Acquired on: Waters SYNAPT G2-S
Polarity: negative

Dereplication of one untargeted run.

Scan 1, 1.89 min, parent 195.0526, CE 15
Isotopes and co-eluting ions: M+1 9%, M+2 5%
110.036 15 C4H4N3O- loss of C3H3NO2
123.007 5
137.023 40
138.031 19 C5H4N3O2- loss of C2H3NO
180.029 96
195.052 100 C7H7N4O3- precursor
-> C7H7N4O3-; most likely C7H8N4O3 as [M-H]-. No structure assigned.
Chance of each structure for C7H8N4O3 [M-H]-: 0.40 1,7-dimethyluric acid, Cn1c(=O)[nH]c2[nH]c(=O)n(C)c2c1=O; 0.07 6,8-dihydroxy-3,7-dimethylpurin-2-one, Cn1c(=O)[nH]c(=O)c2c1[nH]c(=O)n2C; 0.05 3-hydroxy-1,8-dimethyl-7H-purine-2,6-dione, Cc1nc2c([nH]1)c(=O)n(C)c(=O)n2O; 0.03 1,9-dimethyluric acid, Cn1c(=O)[nH]c2c([nH]c(=O)n2C)c1=O; 0.45 something else

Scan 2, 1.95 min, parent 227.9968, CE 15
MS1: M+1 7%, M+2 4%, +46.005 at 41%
120.045 27 C7H6NO-
147.033 6
148.040 100 C8H6NO2- loss of SO3
149.044 11
227.997 6 C8H6NO5S- precursor
-> C8H6NO5S-; most likely C8H7NO5S as [M-H]-. No structure assigned.
Chance of each structure for C8H7NO5S [M-H]-: 0.22 (2-oxo-1,3-dihydroindol-5-yl) hydrogen sulfate, O=C1Cc2cc(OS(=O)(=O)O)ccc2N1; 0.07 (5-hydroxy-1H-indol-6-yl) hydrogen sulfate, O=S(=O)(O)Oc1cc2[nH]ccc2cc1O; 0.04 O=C1Cc2ccc(OS(=O)(=O)O)cc2N1 (in silico); 0.67 something else

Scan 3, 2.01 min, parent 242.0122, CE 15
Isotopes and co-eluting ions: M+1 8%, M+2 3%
119.051 6 C8H7O-
121.029 12 C7H5O2-
134.061 7 C8H8NO-
146.026 4
147.033 29
162.056 100 C9H8NO2- loss of SO3
163.059 8
164.070 9
165.019 5 C8H5O4- loss of CH3NOS
242.013 13 C9H8NO5S- precursor
-> C9H8NO5S-; most likely C9H9NO5S as [M-H]-. No structure assigned. Class: Organic sulfuric acids and derivatives.
Chance of each structure for C9H9NO5S [M-H]-: 0.13 CC1C(=O)Nc2ccc(OS(=O)(=O)O)cc21 (in silico); 0.07 1-methyl-5,6-dioxo-2,3-dihydroindole-2-sulfonic acid, CN1C2=CC(=O)C(=O)C=C2CC1S(=O)(=O)O; 0.80 something else

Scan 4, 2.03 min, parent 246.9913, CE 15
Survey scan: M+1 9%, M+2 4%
108.022 12
121.029 5 C7H5O2-
122.032 4
122.037 11
123.045 100 C7H7O2-
124.048 8
134.038 9
152.011 37
152.048 9
167.035 16 C8H7O4- loss of SO3
246.990 4 C8H7O7S- precursor
-> C8H7O7S-; most likely C8H8O7S as [M-H]-. No structure assigned. Class: Organic sulfuric acids and derivatives.

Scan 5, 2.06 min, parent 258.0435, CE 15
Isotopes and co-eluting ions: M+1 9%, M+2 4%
122.037 8
137.061 16 C8H9O2-
150.056 9 C8H8NO2-
178.050 5 C9H8NO3- loss of CH4O2S
178.087 100 C10H12NO2- loss of SO3
179.090 11
181.050 14 C9H9O4- loss of CH3NOS
258.043 13 C10H12NO5S- precursor
-> Level 4: C10H12NO5S-.

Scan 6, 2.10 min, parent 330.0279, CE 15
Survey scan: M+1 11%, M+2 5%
100.004 25 C3H2NO3-
134.037 100
135.040 16
147.045 14 C9H7O2-
148.053 25
149.061 66 C9H9O2-
150.063 5
160.016 12
175.040 18 C10H7O3-
191.059 10
207.102 20
250.072 14 C12H12NO5- loss of SO3
-> C12H12NO8S-; most likely C12H13NO8S as [M-H]-. No structure assigned. Class: Carboxylic acids and derivatives.

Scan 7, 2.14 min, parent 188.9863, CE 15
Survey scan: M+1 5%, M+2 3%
108.022 8
109.029 100 C6H5O2- loss of SO3
110.033 6
188.985 4 C6H5O5S- precursor
-> C6H5O5S-; most likely C6H6O5S as [M-H]-. No structure assigned. Class: Organic sulfuric acids and derivatives.
Chance of each structure for C6H6O5S [M-H]-: 0.46 Pyrocatechol sulfate, O=S(=O)(O)Oc1ccccc1O; 0.54 something else

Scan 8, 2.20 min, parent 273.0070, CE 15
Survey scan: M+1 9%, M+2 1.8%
108.022 5
133.029 13 C8H5O2-
134.037 100
135.044 31 C8H7O2-
136.053 15
149.061 17 C9H9O2-
151.076 5
178.027 41
179.031 4
193.050 65 C10H9O4- loss of SO3
194.054 6
195.066 63
196.070 5
-> C10H9O7S-; most likely C10H10O7S as [M-H]-. No structure assigned. Class: Cinnamic acids and derivatives.
Chance of each structure for C10H10O7S [M-H]-: 0.34 ferulic acid 4-sulfate, COc1cc(C=CC(=O)O)ccc1OS(=O)(=O)O; 0.05 Isoferulic acid 3-sulfate, COc1ccc(C=CC(=O)O)cc1OS(=O)(=O)O; 0.05 COc1ccc(C=CC(=O)O)c(OS(=O)(=O)O)c1 (in silico); 0.56 something else

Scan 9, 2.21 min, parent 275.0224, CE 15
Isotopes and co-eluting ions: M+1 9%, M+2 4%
108.021 7
119.050 5
134.037 9
135.045 32 C8H7O2-
136.053 23
151.076 9 C9H11O2-
194.054 4
195.066 100 C10H11O4- loss of SO3
196.069 11
275.022 19 C10H11O7S- precursor
-> C10H12O7S, [M-H]-: Dihydro-ferulic acid sulfate or an isomer (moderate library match). COc1cc(CCC(=O)O)ccc1OS(=O)(=O)O. Class: Phenylpropanoic acids.

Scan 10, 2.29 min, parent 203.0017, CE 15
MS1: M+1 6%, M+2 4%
108.022 100
109.025 7
123.045 26 C7H7O2- loss of SO3
203.002 7 C7H7O5S- precursor
-> C7H7O5S-; most likely C7H8O5S as [M-H]-. No structure assigned. Class: Organic sulfuric acids and derivatives.
Chance of each structure for C7H8O5S [M-H]-: 0.12 2-Methoxyphenol sulfate, COc1ccccc1OS(=O)(=O)O; 0.03 3-Methoxyphenol sulfate, COc1cccc(OS(=O)(=O)O)c1; 0.85 something else

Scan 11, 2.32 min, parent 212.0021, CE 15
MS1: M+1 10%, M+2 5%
77.040 6 C6H5-
79.957 18
80.965 8 HO3S-
104.051 6 C7H6N-
132.045 100 C8H6NO- (*Oc1c[nH]c2ccccc12)
133.049 9
212.002 41 C8H6NO4S- precursor
-> [M-H]-, C8H7NO4S, O(c1c[nH]c2ccccc12)S(=O)(=O)O, Indoxyl sulfate [level 2]

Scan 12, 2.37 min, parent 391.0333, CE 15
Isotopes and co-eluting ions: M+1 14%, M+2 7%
134.037 4
135.045 100 C8H7O2-
136.049 6
215.002 40 C8H7O5S-
216.004 5
311.076 7 C14H15O8- loss of SO3
-> C14H15O11S-; most likely C14H16O11S as [M-H]-. No structure assigned. Class: Organooxygen compounds.
Chance of each structure for C14H16O11S [M-H]-: 0.06 C=Cc1ccc(OC2OC(C(=O)O)C(O)C(O)C2O)c(OS(=O)(=O)O)c1 (in silico); 0.04 C=Cc1ccc(OS(=O)(=O)O)c(OC2OC(C(=O)O)C(O)C(O)C2O)c1 (in silico); 0.90 something else
